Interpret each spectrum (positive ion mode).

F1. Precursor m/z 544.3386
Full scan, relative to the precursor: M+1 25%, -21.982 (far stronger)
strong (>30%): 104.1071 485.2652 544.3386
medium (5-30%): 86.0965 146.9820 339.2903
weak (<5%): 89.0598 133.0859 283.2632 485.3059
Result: Composition C26H52NNaO7P+; not identified further. Class: Glycerophospholipids. Confidence 1.00. Retention 145 s. Energy setting: 35.
Fragment ions: m/z 86.0965 C5H12N+ | m/z 104.1071 C5H14NO+ | m/z 146.9820 C2H5NaO4P+ | m/z 339.2903 C21H39O3+ | m/z 485.2652 C23H43NaO7P+ | m/z 544.3386 C26H52NNaO7P+ precursor

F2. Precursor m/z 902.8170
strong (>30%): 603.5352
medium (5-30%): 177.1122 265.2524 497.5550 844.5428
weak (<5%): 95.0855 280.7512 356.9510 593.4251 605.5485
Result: [M+NH4]+ of C57H104O6. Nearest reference: TG 54:3; the fit is partial. Sum composition; the individual chains are not resolved. (triacylglycerol). Retention 55 s. Energy setting: 35.
Fragment ions: m/z 95.0855 C7H11+ | m/z 265.2524 C18H33O+ | m/z 603.5352 C39H71O4+ | m/z 605.5485 C39H73O4+

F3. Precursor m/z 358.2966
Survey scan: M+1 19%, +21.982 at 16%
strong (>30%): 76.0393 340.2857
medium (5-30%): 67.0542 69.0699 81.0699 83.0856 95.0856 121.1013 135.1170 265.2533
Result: Composition C20H40NO4+; not identified further. Confidence 1.00. Retention 125 s. Energy setting: 35.
Fragment ions: m/z 67.0542 C5H7+ | m/z 69.0699 C5H9+ | m/z 76.0393 C2H6NO2+ | m/z 81.0699 C6H9+ | m/z 83.0856 C6H11+ | m/z 95.0856 C7H11+ | m/z 121.1013 C9H13+ | m/z 135.1170 C10H15+ | m/z 265.2533 C18H33O+ | m/z 340.2857 C20H38NO3+

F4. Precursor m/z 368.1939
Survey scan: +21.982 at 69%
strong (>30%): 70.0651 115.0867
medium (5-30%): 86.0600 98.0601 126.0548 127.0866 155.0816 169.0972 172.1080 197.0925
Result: C16H26N5O5+; most likely C16H25N5O5 as [M+H]+. No structure assigned. Class: Polypeptides. Confidence 0.90. Retention 98 s. Energy setting: 35.
Fragment ions: m/z 70.0651 C4H8N+ | m/z 86.0600 C4H8NO+ | m/z 98.0601 C5H8NO+ | m/z 115.0867 C5H11N2O+ | m/z 126.0548 C6H8NO2+ | m/z 127.0866 C6H11N2O+ | m/z 155.0816 C7H11N2O2+ | m/z 169.0972 C8H13N2O2+ | m/z 172.1080 C7H14N3O2+ | m/z 197.0925 C9H13N2O3+
Candidates for C16H25N5O5 [M+H]+, with the chance of each: CC(NC(=O)C1CCCN1C=O)C(=O)NCC(=O)N1CCCC1C(N)=O (in silico) 0.20 | something else 0.80

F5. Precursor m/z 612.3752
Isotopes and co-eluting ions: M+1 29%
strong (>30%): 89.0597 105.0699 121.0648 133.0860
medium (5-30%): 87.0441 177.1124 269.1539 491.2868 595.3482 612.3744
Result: C32H54NO10+; most likely C32H50O10 as [M+NH4]+. No structure assigned. Confidence 0.90. Retention 109 s. Energy setting: 35.
Fragment ions: m/z 87.0441 C4H7O2+ | m/z 89.0597 C4H9O2+ | m/z 105.0699 C8H9+ | m/z 121.0648 C8H9O+ | m/z 177.1124 C8H17O4+ | m/z 269.1539 C18H21O2+ | m/z 491.2868 C24H43O10+ | m/z 595.3482 C32H51O10+ | m/z 612.3744 C32H54NO10+ precursor
Candidates for C32H50O10 [M+NH4]+, with the chance of each: CC(c1ccccc1)c1ccc(OCCOCCOCCOCCOCCOCCOCCOCCOCCO)cc1 (in silico) 0.09 | OCCOCCOCCOCCOCCOCCOCCOCCOCCOc1ccccc1CCc1ccccc1 (in silico) 0.03 | something else 0.88

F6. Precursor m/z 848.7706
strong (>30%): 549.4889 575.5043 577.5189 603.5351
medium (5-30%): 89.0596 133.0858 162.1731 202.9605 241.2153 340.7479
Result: Lipid: TG 50:2 (C53H98O6, [M+NH4]+). Retention 57 s. Energy setting: 35.
Fragment ions: m/z 241.2153 C15H29O2+ | m/z 549.4889 C35H65O4+ | m/z 575.5043 C37H67O4+ | m/z 577.5189 C37H69O4+ | m/z 603.5351 C39H71O4+

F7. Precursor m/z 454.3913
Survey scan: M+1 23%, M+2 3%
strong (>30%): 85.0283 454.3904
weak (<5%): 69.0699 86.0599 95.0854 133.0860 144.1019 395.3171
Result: Fragments are those of a acylcarnitine. Mass fits CAR 20:1, C27H51NO4, as [M+H]+. Retention 165 s. Energy setting: 35.
Fragment ions: m/z 85.0283 C4H5O2+ | m/z 86.0599 C4H8NO+ | m/z 144.1019 C7H14NO2+ | m/z 395.3171 C24H43O4+ | m/z 454.3904 C27H52NO4+ precursor

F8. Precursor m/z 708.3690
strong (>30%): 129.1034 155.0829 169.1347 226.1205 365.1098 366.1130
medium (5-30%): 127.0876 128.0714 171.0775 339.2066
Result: C40H47FN7O4+ fits the precursor and fragments; [M+H]+ of C40H46FN7O4. Structure not assigned. Retention 97 s. Energy setting: 35.
Fragment ions: m/z 128.0714 C6H10NO2+ | m/z 155.0829 C4H12FN2O3+ | m/z 339.2066 C21H27N2O2+ | m/z 365.1098 C24H14FN2O+

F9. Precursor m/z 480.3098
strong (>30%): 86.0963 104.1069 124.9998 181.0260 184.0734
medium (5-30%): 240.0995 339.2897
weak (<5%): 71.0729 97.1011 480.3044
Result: Composition C23H47NO7P+; not identified further. Class: Glycerophospholipids. Confidence 1.00. Retention 152 s. Energy setting: 35.
Fragment ions: m/z 86.0963 C5H12N+ | m/z 104.1069 C5H14NO+ | m/z 124.9998 C2H6O4P+ | m/z 181.0260 C5H10O5P+ | m/z 184.0734 C5H15NO4P+ | m/z 240.0995 C8H19NO5P+ | m/z 339.2897 C21H39O3+ | m/z 480.3044 C23H47NO7P+ precursor

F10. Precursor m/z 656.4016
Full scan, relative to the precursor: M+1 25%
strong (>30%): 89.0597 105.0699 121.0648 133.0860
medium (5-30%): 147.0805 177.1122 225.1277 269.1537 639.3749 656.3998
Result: C34H58NO11+; most likely C34H54O11 as [M+NH4]+. No structure assigned. Confidence 0.96. Retention 109 s. Energy setting: 35.
Fragment ions: m/z 89.0597 C4H9O2+ | m/z 105.0699 C8H9+ | m/z 121.0648 C8H9O+ | m/z 147.0805 C10H11O+ | m/z 177.1122 C8H17O4+ | m/z 225.1277 C16H17O+ | m/z 269.1537 C18H21O2+ | m/z 639.3749 C34H55O11+ | m/z 656.3998 C34H58NO11+ precursor
Candidates for C34H54O11 [M+NH4]+, with the chance of each: CC(c1ccccc1)c1ccc(OCCOCCOCCOCCOCCOCCOCCOCCOCCOCCO)cc1 (in silico) 0.08 | CC(c1ccccc1)c1ccccc1OCCOCCOCCOCCOCCOCCOCCOCCOCCOCCO (in silico) 0.03 | something else 0.89

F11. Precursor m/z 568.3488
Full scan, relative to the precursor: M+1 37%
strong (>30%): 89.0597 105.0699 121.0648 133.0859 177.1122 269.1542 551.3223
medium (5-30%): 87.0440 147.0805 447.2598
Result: Composition C30H50NO9+; not identified further. Confidence 0.92. Retention 113 s. Energy setting: 35.
Fragment ions: m/z 87.0440 C4H7O2+ | m/z 89.0597 C4H9O2+ | m/z 105.0699 C8H9+ | m/z 121.0648 C8H9O+ | m/z 147.0805 C10H11O+ | m/z 177.1122 C8H17O4+ | m/z 269.1542 C18H21O2+ | m/z 447.2598 C22H39O9+ | m/z 551.3223 C30H47O9+

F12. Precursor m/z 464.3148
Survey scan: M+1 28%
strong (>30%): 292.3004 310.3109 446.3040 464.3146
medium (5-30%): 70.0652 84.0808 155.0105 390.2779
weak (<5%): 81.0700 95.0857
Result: C23H47NO6P+; most likely C23H46NO6P as [M+H]+. No structure assigned. Class: Glycerophospholipids. Confidence 0.96. Retention 161 s. Energy setting: 35.
Fragment ions: m/z 70.0652 C4H8N+ | m/z 81.0700 C6H9+ | m/z 84.0808 C5H10N+ | m/z 95.0857 C7H11+ | m/z 155.0105 C3H8O5P+ | m/z 292.3004 C20H38N+ | m/z 310.3109 C20H40NO+ | m/z 390.2779 C20H41NO4P+ | m/z 446.3040 C23H45NO5P+ | m/z 464.3146 C23H47NO6P+ precursor
Candidates for C23H46NO6P [M+H]+, with the chance of each: CCCCCC=CCC=CCCCCCCCCNCCOP(=O)(O)OCC(O)CO (in silico) 0.13 | something else 0.87

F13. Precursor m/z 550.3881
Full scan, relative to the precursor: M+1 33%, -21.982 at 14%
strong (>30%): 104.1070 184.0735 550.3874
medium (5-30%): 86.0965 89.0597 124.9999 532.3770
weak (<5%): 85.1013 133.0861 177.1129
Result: Fragments are those of a lysophosphatidylcholine. Mass fits LPC 20:1, C28H56NO7P, as [M+H]+. The chain is known only by its carbons and double bonds. Retention 168 s. Energy setting: 35.
Fragment ions: m/z 86.0965 C5H12N+ | m/z 104.1070 C5H14NO+ | m/z 124.9999 C2H6O4P+ | m/z 184.0735 C5H15NO4P+ | m/z 532.3770 C28H55NO6P+ | m/z 550.3874 C28H57NO7P+ precursor

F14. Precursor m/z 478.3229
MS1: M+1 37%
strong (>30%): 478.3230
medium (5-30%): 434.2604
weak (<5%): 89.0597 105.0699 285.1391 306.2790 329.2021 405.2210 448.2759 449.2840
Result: C33H40N3+; most likely C33H39N3 as [M+H]+. No structure assigned. Class: Benzene and substituted derivatives. Confidence 0.90. Retention 119 s. Energy setting: 35.
Fragment ions: m/z 105.0699 C8H9+ | m/z 285.1391 C20H17N2+ | m/z 329.2021 C23H25N2+ | m/z 434.2604 C30H32N3+ | m/z 448.2759 C31H34N3+ | m/z 449.2840 C31H35N3+• | m/z 478.3230 C33H40N3+ precursor
Candidates, with the chance of each: CCN=C1C=CC(=C(c2ccc(N(CC)CC)cc2)c2ccc(N(CC)CC)cc2)c2ccccc21 as [M+H]+ 0.46 | cascade blue, CCNc1cc(C(=C2C=CC(=[N+](CC)CC)C=C2)c2ccc(N(CC)CC)cc2)cc2ccccc12 as [M]+ 0.15 | CCN(CC)c1ccc(C(c2ccc(N(CC)CC)cc2)c2ccc(N3CC3)c3ccccc23)cc1 as [M+H]+ 0.05 | something else 0.34

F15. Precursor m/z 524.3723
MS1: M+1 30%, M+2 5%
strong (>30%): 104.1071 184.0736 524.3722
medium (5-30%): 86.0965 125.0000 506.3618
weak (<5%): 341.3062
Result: Lipid: LPC 18:0 (C26H54NO7P, [M+H]+). Retention 166 s. Energy setting: 35.
Fragment ions: m/z 86.0965 C5H12N+ | m/z 104.1071 C5H14NO+ | m/z 125.0000 C2H6O4P+ | m/z 184.0736 C5H15NO4P+ | m/z 506.3618 C26H53NO6P+ | m/z 524.3722 C26H55NO7P+ precursor

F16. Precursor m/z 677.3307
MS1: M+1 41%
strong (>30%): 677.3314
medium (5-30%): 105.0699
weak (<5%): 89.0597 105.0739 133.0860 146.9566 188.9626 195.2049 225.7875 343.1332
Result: C34H54KO11+; most likely C34H54O11 as [M+K]+. No structure assigned. Another ion of the same compound would help confirm this. Confidence 0.91. Retention 111 s. Energy setting: 35.
Fragment ions: m/z 89.0597 C4H9O2+ | m/z 105.0699 C8H9+ | m/z 343.1332 C23H19O3+ | m/z 677.3314 C34H54KO11+ precursor

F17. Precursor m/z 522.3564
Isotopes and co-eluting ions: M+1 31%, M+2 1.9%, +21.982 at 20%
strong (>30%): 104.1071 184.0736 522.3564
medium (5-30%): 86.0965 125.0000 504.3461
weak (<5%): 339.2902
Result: Fragments are those of a lysophosphatidylcholine. Mass fits LPC 18:1, C26H52NO7P, as [M+H]+. Retention 146 s. Energy setting: 35.
Fragment ions: m/z 86.0965 C5H12N+ | m/z 104.1071 C5H14NO+ | m/z 125.0000 C2H6O4P+ | m/z 184.0736 C5H15NO4P+ | m/z 504.3461 C26H51NO6P+ | m/z 522.3564 C26H53NO7P+ precursor

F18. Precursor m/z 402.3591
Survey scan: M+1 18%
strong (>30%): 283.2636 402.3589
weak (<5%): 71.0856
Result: Composition C23H48NO4+; not identified further. Confidence 0.99. Retention 151 s. Energy setting: 35.
Fragment ions: m/z 283.2636 C18H35O2+ | m/z 402.3589 C23H48NO4+ precursor

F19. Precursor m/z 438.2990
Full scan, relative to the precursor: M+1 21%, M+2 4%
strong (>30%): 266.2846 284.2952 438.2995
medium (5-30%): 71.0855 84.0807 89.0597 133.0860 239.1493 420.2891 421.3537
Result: Tentative: LPE O-16:1 (C21H44NO6P, [M+H]+). Retention 159 s. Energy setting: 35.
Fragment ions: m/z 266.2846 C18H36N+ | m/z 284.2952 C18H38NO+ | m/z 438.2995 C21H45NO6P+ precursor

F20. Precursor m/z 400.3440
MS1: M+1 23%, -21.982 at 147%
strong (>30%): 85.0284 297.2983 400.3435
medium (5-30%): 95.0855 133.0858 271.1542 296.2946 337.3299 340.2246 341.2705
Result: Composition C23H46NO4+; not identified further. Class: Fatty Acyls. Confidence 0.99. Retention 143 s. Energy setting: 35.
Fragment ions: m/z 85.0284 C4H5O2+ | m/z 95.0855 C7H11+ | m/z 296.2946 C19H38NO+ | m/z 400.3435 C23H46NO4+ precursor

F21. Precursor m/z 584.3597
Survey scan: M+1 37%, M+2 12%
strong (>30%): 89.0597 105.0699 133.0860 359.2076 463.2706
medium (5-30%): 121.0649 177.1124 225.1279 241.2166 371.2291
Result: The ion is best explained as C34H50NO7+. Retention 124 s. Energy setting: 35.
Fragment ions: m/z 105.0699 C8H9+ | m/z 121.0649 C8H9O+ | m/z 225.1279 C16H17O+ | m/z 241.2166 C15H29O2+ | m/z 359.2076 C18H31O7+ | m/z 371.2291 C19H33NO6+• | m/z 463.2706 C26H39O7+

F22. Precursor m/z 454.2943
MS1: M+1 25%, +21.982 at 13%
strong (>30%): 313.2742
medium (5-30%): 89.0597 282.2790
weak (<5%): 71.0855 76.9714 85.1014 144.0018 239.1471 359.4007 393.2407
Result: [M+H]+ of LPE 16:0, C21H44NO7P (rule-based lipid annotation). Retention 147 s. Energy setting: 35.
Fragment ions: m/z 89.0597 C4H9O2+ | m/z 282.2790 C18H36NO+ | m/z 313.2742 C19H37O3+ | m/z 393.2407 C19H38O6P+

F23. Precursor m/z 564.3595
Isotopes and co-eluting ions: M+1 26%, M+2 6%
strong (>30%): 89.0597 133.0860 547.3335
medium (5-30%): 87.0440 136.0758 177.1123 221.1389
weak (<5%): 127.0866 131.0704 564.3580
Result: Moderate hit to dodecaethylene glycol, OCCOCCOCCOCCOCCOCCOCCOCCOCCOCCOCCOCCO; C24H50O13 as [M+NH4]+. The formula is firmer than the structure. Belongs to Organooxygen compounds. Retention 98 s. Energy setting: 35.
Fragment ions: m/z 87.0440 C4H7O2+ | m/z 89.0597 C4H9O2+ | m/z 131.0704 C6H11O3+ | m/z 177.1123 C8H17O4+ | m/z 221.1389 C10H21O5+ | m/z 547.3335 C24H51O13+ | m/z 564.3580 C24H54NO13+ precursor

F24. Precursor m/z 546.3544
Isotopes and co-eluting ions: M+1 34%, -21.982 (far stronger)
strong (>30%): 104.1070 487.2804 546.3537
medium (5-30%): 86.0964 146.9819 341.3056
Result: [M+Na]+ of LPC 18:0, C26H54NO7P; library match, given at the level the spectrum supports. The spectrum gives chain length, not branching or attachment site. Retention 166 s. Energy setting: 35.
Fragment ions: m/z 86.0964 C5H12N+ | m/z 104.1070 C5H14NO+ | m/z 146.9819 C2H5NaO4P+ | m/z 341.3056 C21H41O3+ | m/z 487.2804 C23H45NaO7P+ | m/z 546.3537 C26H54NNaO7P+ precursor

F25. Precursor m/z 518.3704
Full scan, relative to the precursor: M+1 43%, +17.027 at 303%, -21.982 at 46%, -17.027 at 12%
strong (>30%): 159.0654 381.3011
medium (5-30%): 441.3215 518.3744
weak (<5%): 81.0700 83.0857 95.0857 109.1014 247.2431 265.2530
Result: C27H52NO8+; most likely C27H48O8 as [M+NH4]+. No structure assigned. Confidence 1.00. Retention 162 s. Energy setting: 35.
Fragment ions: m/z 159.0654 C7H11O4+ | m/z 381.3011 C23H41O4+ | m/z 441.3215 C25H45O6+ | m/z 518.3744 C27H52NO8+ precursor
Candidates for C27H48O8 [M+NH4]+, with the chance of each: 2,3-diacetyloxypropyl 12-acetyloxyoctadecanoate, CCCCCCC(CCCCCCCCCCC(=O)OCC(COC(C)=O)OC(C)=O)OC(C)=O 0.45 | 1,3-diacetyloxypropan-2-yl 12-acetyloxyoctadecanoate, CCCCCCC(CCCCCCCCCCC(=O)OC(COC(C)=O)COC(C)=O)OC(C)=O 0.07 | CCCCCCCC(CCCCCCCCCC(=O)OCC(COC(C)=O)OC(C)=O)OC(C)=O 0.06 | 2,3-diacetyloxypropyl 9-acetyloxyoctadecanoate, CCCCCCCCCC(CCCCCCCC(=O)OCC(COC(C)=O)OC(C)=O)OC(C)=O 0.04 | 1,3-diacetyloxypropan-2-yl 10-acetyloxyoctadecanoate, CCCCCCCCC(CCCCCCCCC(=O)OC(COC(C)=O)COC(C)=O)OC(C)=O 0.03 | something else 0.35

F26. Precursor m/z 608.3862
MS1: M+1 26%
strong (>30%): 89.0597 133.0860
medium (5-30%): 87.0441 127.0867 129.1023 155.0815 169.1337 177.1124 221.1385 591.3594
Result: [M+NH4]+ of C26H54O14. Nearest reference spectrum HO-PEG13-OH, OCCOCCOCCOCCOCCOCCOCCOCCOCCOCCOCCOCCOCCO; the fit is partial, so an isomer is as likely. Retention 97 s. Energy setting: 35.
Fragment ions: m/z 87.0441 C4H7O2+ | m/z 89.0597 C4H9O2+ | m/z 177.1124 C8H17O4+ | m/z 221.1385 C10H21O5+

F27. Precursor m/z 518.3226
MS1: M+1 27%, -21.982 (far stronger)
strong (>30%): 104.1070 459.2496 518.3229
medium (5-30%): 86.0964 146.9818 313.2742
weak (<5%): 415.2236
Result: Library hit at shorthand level: LPC 16:0 | C24H50NO7P | [M+Na]+. Branching and the place of the chain on the backbone are not determined. Retention 144 s. Energy setting: 35.
Fragment ions: m/z 86.0964 C5H12N+ | m/z 104.1070 C5H14NO+ | m/z 146.9818 C2H5NaO4P+ | m/z 313.2742 C19H37O3+ | m/z 415.2236 C19H37NaO6P+ | m/z 459.2496 C21H41NaO7P+ | m/z 518.3229 C24H50NNaO7P+ precursor

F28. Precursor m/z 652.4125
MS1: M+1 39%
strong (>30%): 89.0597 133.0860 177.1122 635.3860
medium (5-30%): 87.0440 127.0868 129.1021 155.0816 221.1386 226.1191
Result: Composition C28H62NO15+; not identified further. Class: Organooxygen compounds. Confidence 0.94. Retention 96 s. Energy setting: 35.
Fragment ions: m/z 87.0440 C4H7O2+ | m/z 89.0597 C4H9O2+ | m/z 177.1122 C8H17O4+ | m/z 221.1386 C10H21O5+ | m/z 635.3860 C28H59O15+

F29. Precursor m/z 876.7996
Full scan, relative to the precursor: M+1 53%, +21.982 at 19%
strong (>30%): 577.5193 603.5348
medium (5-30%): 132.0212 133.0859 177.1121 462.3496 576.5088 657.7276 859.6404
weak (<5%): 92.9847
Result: [M+NH4]+ of TG 52:2, C55H102O6 (rule-based lipid annotation). Only the total of carbons and double bonds is known. Retention 43 s. Energy setting: 35.
Fragment ions: m/z 577.5193 C37H69O4+ | m/z 603.5348 C39H71O4+ | m/z 657.7276 C47H93+

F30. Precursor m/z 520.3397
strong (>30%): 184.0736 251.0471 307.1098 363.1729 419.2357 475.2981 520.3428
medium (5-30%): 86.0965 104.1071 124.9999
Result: Level 3: LPC 18:2 | C26H50NO7P | [M+H]+. Retention 131 s. Energy setting: 35.
Fragment ions: m/z 86.0965 C5H12N+ | m/z 104.1071 C5H14NO+ | m/z 124.9999 C2H6O4P+ | m/z 184.0736 C5H15NO4P+ | m/z 251.0471 C12H12O4P+ | m/z 520.3428 C26H51NO7P+ precursor

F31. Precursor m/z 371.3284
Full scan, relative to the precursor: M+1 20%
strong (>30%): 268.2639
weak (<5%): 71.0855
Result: Composition C21H43N2O3+; not identified further. Confidence 1.00. Retention 130 s. Energy setting: 35.
Fragment ions: m/z 268.2639 C17H34NO+

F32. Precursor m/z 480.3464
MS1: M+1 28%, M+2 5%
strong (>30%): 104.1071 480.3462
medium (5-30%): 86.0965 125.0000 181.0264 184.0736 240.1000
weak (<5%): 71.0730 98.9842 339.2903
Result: C24H51NO6P+; most likely C24H50NO6P as [M+H]+. No structure assigned. Class: Glycerophospholipids. Confidence 0.98. Retention 152 s. Energy setting: 35.
Fragment ions: m/z 86.0965 C5H12N+ | m/z 104.1071 C5H14NO+ | m/z 125.0000 C2H6O4P+ | m/z 181.0264 C5H10O5P+ | m/z 184.0736 C5H15NO4P+ | m/z 240.1000 C8H19NO5P+ | m/z 339.2903 C21H39O3+ | m/z 480.3462 C24H51NO6P+ precursor

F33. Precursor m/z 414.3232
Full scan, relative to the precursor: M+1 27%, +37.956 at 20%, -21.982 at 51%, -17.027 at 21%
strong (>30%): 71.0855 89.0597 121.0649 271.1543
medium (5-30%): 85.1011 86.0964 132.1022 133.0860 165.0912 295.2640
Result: C23H44NO5+; most likely C23H40O5 as [M+NH4]+. No structure assigned. Confidence 0.92. Retention 141 s. Energy setting: 35.
Fragment ions: m/z 71.0855 C5H11+ | m/z 85.1011 C6H13+ | m/z 121.0649 C8H9O+ | m/z 165.0912 C10H13O2+ | m/z 271.1543 C14H23O5+ | m/z 295.2640 C19H35O2+
Candidates for C23H40O5 [M+NH4]+, with the chance of each: CCCCCCC(C)(C)c1ccc(OCCOCCOCCOCCO)cc1 0.30 | something else 0.70

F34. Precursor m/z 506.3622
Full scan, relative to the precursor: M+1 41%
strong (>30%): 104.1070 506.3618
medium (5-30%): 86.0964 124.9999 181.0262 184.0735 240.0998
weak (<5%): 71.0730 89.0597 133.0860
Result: [M+H]+ of LPC O-18:2, C26H52NO6P. Confidence 0.92. Retention 155 s. Energy setting: 35.
Fragment ions: m/z 86.0964 C5H12N+ | m/z 104.1070 C5H14NO+ | m/z 124.9999 C2H6O4P+ | m/z 181.0262 C5H10O5P+ | m/z 184.0735 C5H15NO4P+ | m/z 240.0998 C8H19NO5P+ | m/z 506.3618 C26H53NO6P+ precursor

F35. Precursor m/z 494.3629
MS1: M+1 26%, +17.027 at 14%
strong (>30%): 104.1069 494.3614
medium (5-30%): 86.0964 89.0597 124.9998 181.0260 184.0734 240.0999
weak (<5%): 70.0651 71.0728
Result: [M+H]+ of LPC O-17:1, C25H52NO6P. Confidence 0.95. Retention 160 s. Energy setting: 35.
Fragment ions: m/z 70.0651 C4H8N+ | m/z 86.0964 C5H12N+ | m/z 104.1069 C5H14NO+ | m/z 124.9998 C2H6O4P+ | m/z 181.0260 C5H10O5P+ | m/z 184.0734 C5H15NO4P+ | m/z 240.0999 C8H19NO5P+ | m/z 494.3614 C25H53NO6P+ precursor

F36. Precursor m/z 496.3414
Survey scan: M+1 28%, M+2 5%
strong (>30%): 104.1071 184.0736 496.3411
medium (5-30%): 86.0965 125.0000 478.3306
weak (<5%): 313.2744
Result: LPC 16:0, C24H50NO7P, [M+H]+; lysophosphatidylcholine by its class-specific fragments. Retention 144 s. Energy setting: 35.
Fragment ions: m/z 86.0965 C5H12N+ | m/z 104.1071 C5H14NO+ | m/z 125.0000 C2H6O4P+ | m/z 184.0736 C5H15NO4P+ | m/z 478.3306 C24H49NO6P+ | m/z 496.3411 C24H51NO7P+ precursor

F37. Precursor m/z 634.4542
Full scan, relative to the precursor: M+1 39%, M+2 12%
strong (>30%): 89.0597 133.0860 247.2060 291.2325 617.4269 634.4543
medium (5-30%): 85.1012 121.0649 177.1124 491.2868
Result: Tentative: Nonoxynol-9 (C33H60O10, [M+NH4]+), CCCCCCCCCc1ccc(OCCOCCOCCOCCOCCOCCOCCOCCOCCO)cc1, or a close isomer. Belongs to Benzenoids / Phenol ethers. Retention 133 s. Energy setting: 35.
Fragment ions: m/z 85.1012 C6H13+ | m/z 89.0597 C4H9O2+ | m/z 121.0649 C8H9O+ | m/z 177.1124 C8H17O4+ | m/z 247.2060 C17H27O+ | m/z 291.2325 C19H31O2+ | m/z 491.2868 C24H43O10+ | m/z 617.4269 C33H61O10+ | m/z 634.4543 C33H64NO10+ precursor

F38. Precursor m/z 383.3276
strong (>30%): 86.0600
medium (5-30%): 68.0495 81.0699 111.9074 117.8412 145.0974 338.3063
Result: Formula only (level 4): C22H42N2O3, [M+H]+. Retention 158 s. Energy setting: 35.
Fragment ions: m/z 68.0495 C4H6N+ | m/z 81.0699 C6H9+ | m/z 86.0600 C4H8NO+ | m/z 145.0974 C6H13N2O2+ | m/z 338.3063 C21H40NO2+

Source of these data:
Sample origin: Homo sapiens
MS platform: Obitrap ID-X Tribrid
Study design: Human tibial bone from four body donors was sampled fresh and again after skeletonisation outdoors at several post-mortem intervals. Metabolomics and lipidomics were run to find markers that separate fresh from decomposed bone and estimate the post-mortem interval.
Run details: material: tibial bone; clinical group: deceased body donor; decomposition stage: Fresh; method: reversed-phase C18, positive ESI, lipidomics; time: 2-10 days (fresh, pre-placement)
Data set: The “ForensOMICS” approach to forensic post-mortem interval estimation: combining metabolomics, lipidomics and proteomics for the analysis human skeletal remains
